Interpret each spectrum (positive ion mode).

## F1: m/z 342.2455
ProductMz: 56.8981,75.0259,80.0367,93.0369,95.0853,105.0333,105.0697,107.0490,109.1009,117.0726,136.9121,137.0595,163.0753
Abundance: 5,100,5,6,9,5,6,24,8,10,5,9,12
annotation: -,C3H7S+,-,C3H9OS+,C7H11+,C7H5O+,C8H9+,C7H7O+,C8H13+,C6H13S+,-,C8H9O2+,C10H11O2+
ID: Formula C19H35NO2S ([M+H]+), rings plus double bonds: 3. No structure assigned. Retention time: 636 s.

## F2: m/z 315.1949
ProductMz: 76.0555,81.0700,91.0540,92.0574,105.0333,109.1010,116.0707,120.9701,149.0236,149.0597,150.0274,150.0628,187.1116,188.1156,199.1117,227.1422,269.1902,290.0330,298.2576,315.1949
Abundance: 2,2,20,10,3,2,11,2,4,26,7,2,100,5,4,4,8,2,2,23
annotation: -,-,C7H7+,-,-,-,-,-,C8H5O3+,C9H9O2+,-,-,C13H15O+,-,-,-,C19H25O+,-,-,precursor
ID: Ion formula C20H27O3+; adduct and structure open. (p = 1.00). Retention time: 653 s.

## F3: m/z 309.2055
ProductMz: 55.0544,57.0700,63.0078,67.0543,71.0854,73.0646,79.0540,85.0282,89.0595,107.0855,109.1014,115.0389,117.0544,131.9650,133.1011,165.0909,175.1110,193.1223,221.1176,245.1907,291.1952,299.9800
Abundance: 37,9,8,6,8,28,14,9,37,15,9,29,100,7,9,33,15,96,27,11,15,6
annotation: C4H7+,C4H9+,CH3O3+,C5H7+,C5H11+,C4H9O+,C6H7+,C4H5O2+,-,C8H11+,C8H13+,C5H7O3+,C5H9O3+,-,C10H13+,C10H13O2+,C12H15O+,C12H17O2+,C13H17O3+,-,C18H27O3+,-
ID: Best ion formula, uncertain: C18H29O4+. (p = 0.90). Retention time: 656 s.

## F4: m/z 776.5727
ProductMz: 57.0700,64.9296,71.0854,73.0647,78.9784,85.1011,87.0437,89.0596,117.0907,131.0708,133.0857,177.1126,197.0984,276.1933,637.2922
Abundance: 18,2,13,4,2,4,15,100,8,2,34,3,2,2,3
annotation: C4H9+,-,C5H11+,-,-,C6H13+,C4H7O2+,C4H9O2+,C6H13O2+,-,C6H13O3+,-,-,-,-
ID: Likely formula C38H78O14 ([M+NH4]+, ion C38H82NO14+). Likely class: Organooxygen compounds. (p = 0.92). Retention time: 665 s.
Candidates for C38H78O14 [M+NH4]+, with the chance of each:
  CCCCCCCCCCCCOCCOCCOCCOCCOCCOCCOCCOCCOCCOCCOCCOCCOCCO 47%
  something else 53%

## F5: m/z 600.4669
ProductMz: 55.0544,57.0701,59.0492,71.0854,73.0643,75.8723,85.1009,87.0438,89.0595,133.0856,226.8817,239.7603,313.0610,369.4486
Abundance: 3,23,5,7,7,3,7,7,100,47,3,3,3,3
annotation: -,C4H9+,-,C5H11+,C4H9O+,-,C6H13+,-,C4H9O2+,C6H13O3+,-,-,-,-
ID: [M+NH4]+ of C30H62O10. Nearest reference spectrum Polidocanol, CCCCCCCCCCCCOCCOCCOCCOCCOCCOCCOCCOCCOCCO; the fit is partial, so an isomer is as likely. Chain isomers are possible. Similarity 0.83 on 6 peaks. Retention time: 680 s.

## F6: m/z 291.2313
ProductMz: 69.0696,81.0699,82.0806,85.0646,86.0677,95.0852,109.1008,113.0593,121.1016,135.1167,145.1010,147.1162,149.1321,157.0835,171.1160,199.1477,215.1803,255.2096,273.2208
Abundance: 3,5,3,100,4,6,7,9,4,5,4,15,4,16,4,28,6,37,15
annotation: -,C6H9+,-,C5H9O+,-,C7H11+,C8H13+,C6H9O2+,C9H13+,C10H15+,C11H13+,C11H15+,-,-,-,-,-,C19H27+,C19H29O+
ID: Ion formula C19H31O2+; adduct and structure open. (p = 1.00). Retention time: 682 s.

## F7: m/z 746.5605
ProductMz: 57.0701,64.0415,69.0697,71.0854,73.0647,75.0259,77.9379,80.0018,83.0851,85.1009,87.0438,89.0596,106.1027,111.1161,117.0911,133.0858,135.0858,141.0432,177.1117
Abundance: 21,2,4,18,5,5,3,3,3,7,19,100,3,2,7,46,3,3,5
annotation: C4H9+,-,-,C5H11+,C4H9O+,-,-,-,-,C6H13+,C4H7O2+,C4H9O2+,-,-,C6H13O2+,C6H13O3+,-,-,C8H17O4+
ID: Likely formula C37H76O13 ([M+NH4]+, ion C37H80NO13+). (p = 0.96). Retention time: 685 s.
Candidates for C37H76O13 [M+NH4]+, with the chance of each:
  CCCCCCCCCCCCCOCCOCCOCCOCCOCCOCCOCCOCCOCCOCCOCCOCCO 30%
  CC(C)CCCCCCCCCCOCCOCCOCCOCCOCCOCCOCCOCCOCCOCCOCCOCCO 6%
  something else 64%

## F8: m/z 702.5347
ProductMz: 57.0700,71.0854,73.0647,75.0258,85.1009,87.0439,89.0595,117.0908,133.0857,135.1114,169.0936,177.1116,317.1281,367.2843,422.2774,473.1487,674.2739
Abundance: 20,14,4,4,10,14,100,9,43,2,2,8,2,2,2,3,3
annotation: C4H9+,C5H11+,C4H9O+,-,C6H13+,C4H7O2+,C4H9O2+,C6H13O2+,C6H13O3+,-,-,C8H17O4+,-,-,-,-,-
ID: Likely formula C35H72O12 ([M+NH4]+, ion C35H76NO12+). (p = 0.94). Retention time: 687 s.
Candidates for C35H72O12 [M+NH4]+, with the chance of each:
  CCCCCCCCCCCCCOCCOCCOCCOCCOCCOCCOCCOCCOCCOCCOCCO 30%
  CC(C)CCCCCCCCCCOCCOCCOCCOCCOCCOCCOCCOCCOCCOCCOCCO 8%
  something else 62%

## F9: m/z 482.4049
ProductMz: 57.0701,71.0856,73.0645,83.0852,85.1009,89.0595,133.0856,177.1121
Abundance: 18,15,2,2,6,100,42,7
annotation: C4H9+,C5H11+,-,-,C6H13+,-,-,-
ID: Likely formula C25H52O7 ([M+NH4]+, ion C25H56NO7+). (p = 0.97). Retention time: 701 s.
Candidates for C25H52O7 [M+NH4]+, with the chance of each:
  CCCCCCCCCCCCCOCCOCCOCCOCCOCCOCCO 30%
  CC(C)CCCCCCCCCCOCCOCCOCCOCCOCCOCCO 11%
  something else 59%

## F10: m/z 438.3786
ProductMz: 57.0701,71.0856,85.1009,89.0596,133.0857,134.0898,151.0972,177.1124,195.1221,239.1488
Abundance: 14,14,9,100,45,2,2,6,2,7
annotation: C4H9+,C5H11+,C6H13+,-,-,-,-,-,-,C10H23O6+
ID: Likely formula C23H48O6 ([M+NH4]+, ion C23H52NO6+). Likely class: Organooxygen compounds. (p = 0.96). Retention time: 701 s.
Candidates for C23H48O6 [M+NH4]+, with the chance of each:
  2-[2-[2-[2-(2-tridecoxyethoxy)ethoxy]ethoxy]ethoxy]ethanol, CCCCCCCCCCCCCOCCOCCOCCOCCOCCO 30%
  something else 70%

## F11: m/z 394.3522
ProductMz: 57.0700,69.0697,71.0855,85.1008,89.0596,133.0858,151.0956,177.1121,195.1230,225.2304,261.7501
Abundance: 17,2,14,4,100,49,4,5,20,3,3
annotation: C4H9+,-,C5H11+,-,-,-,C6H15O4+,-,C8H19O5+,-,-
ID: Likely formula C21H44O5 ([M+NH4]+, ion C21H48NO5+). (p = 0.97). Retention time: 705 s.
Candidates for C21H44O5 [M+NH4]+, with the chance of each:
  2-[2-[2-(2-tridecoxyethoxy)ethoxy]ethoxy]ethanol, CCCCCCCCCCCCCOCCOCCOCCOCCO 30%
  2-[2-[2-[2-(11-methyldodecoxy)ethoxy]ethoxy]ethoxy]ethanol, CC(C)CCCCCCCCCCOCCOCCOCCOCCO 5%
  something else 65%

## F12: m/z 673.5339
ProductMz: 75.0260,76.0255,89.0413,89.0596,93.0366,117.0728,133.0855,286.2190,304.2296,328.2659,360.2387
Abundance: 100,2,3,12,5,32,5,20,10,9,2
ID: Not annotated. Retention time: 710 s.

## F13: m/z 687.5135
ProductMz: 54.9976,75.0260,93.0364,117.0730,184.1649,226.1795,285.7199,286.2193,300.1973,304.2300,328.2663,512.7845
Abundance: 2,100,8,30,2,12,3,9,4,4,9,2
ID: Unassigned. Retention time: 715 s.

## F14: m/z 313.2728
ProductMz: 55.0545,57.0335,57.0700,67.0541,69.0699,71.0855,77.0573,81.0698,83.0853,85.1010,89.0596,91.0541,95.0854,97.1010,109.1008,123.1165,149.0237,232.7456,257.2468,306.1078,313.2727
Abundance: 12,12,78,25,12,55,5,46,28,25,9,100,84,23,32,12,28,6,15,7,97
annotation: C4H7+,C3H5O+,C4H9+,C5H7+,C5H9+,C5H11+,-,C6H9+,C6H11+,C6H13+,-,C7H7+,C7H11+,C7H13+,C8H13+,C9H15+,-,-,C16H33O2+,-,precursor
ID: Ion formula C19H37O3+; adduct and structure open. (p = 1.00). Retention time: 727 s.

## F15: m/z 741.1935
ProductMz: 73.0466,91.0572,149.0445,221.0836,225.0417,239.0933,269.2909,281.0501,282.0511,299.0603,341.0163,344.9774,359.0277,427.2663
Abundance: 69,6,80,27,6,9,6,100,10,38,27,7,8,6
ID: No annotation. Retention time: 728 s.

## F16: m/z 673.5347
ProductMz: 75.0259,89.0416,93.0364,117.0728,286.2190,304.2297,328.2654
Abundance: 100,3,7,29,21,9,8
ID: Not annotated. Retention time: 753 s.

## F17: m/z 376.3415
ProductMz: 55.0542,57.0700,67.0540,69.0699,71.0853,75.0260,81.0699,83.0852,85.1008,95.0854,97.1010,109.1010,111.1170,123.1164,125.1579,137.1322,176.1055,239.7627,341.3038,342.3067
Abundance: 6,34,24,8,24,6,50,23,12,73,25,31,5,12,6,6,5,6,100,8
annotation: -,-,-,-,C5H11+,-,C6H9+,C6H11+,C6H13+,C7H11+,C7H13+,C8H13+,C8H15+,C9H15+,-,C10H17+,-,-,C21H41O3+,-
ID: C21H42O4, [M+NH4]+: MG 18:0 or an isomer (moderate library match). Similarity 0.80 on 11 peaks. Retention time: 762 s.

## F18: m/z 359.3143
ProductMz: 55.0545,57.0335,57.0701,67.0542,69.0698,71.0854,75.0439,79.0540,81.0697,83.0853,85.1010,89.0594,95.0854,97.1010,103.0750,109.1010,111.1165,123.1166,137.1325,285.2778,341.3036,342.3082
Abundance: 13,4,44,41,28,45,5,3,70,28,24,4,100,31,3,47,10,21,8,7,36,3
annotation: C4H7+,C3H5O+,C4H9+,C5H7+,C5H9+,C5H11+,C3H7O2+,-,C6H9+,C6H11+,C6H13+,-,C7H11+,C7H13+,C5H11O2+,C8H13+,C8H15+,C9H15+,C10H17+,C18H37O2+,C21H41O3+,-
ID: MG 18:0, C21H42O4, [M+H]+ (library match). Retention time: 766 s.

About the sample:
The study covers: Bacteria, Fungi
MS platform: Q Exactive Plus
Preparation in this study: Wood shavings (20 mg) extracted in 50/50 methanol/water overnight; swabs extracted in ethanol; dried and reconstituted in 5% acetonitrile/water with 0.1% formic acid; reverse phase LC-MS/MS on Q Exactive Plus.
Sample metadata: method: reverse phase LC-MS/MS, Q Exactive Plus; extract: 50% methanol soak; material: wood shavings extract
Dataset: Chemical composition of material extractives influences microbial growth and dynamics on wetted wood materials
